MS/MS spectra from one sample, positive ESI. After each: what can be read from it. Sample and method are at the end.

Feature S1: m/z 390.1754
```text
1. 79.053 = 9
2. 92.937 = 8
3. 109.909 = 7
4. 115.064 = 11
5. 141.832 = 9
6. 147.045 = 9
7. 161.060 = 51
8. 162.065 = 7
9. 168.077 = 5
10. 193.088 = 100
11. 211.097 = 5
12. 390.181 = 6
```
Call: Ion formula C17H28NO9+; adduct and structure open. Confidence 1.00. Eluted at 2.0 min.
Peak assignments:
  193.088 C14H11N+•
  161.060 C10H9O2+
  79.053 C6H7+

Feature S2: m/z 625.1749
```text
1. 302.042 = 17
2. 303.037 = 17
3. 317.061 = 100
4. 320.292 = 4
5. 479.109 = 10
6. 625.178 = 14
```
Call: Ion formula C28H33O16+; adduct and structure open. Class: Flavonoids. Confidence 1.00. Eluted at 2.8 min.
Peak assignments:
  625.178 precursor
  302.042 C15H10O7+•

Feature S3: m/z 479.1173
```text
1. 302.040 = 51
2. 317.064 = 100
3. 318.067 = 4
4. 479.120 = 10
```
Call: Ion formula C22H23O12+; adduct and structure open. Class: Flavonoids. Confidence 1.00. Eluted at 2.9 min.
Peak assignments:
  479.120 precursor
  317.064 C16H13O7+
  302.040 C15H10O7+•

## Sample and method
Source: Rosmarinus officinalis
Instrument: Maxis II qTOF
Run details: material: stem; method: Maxis II qTOF; setting: plant zone 1
Study: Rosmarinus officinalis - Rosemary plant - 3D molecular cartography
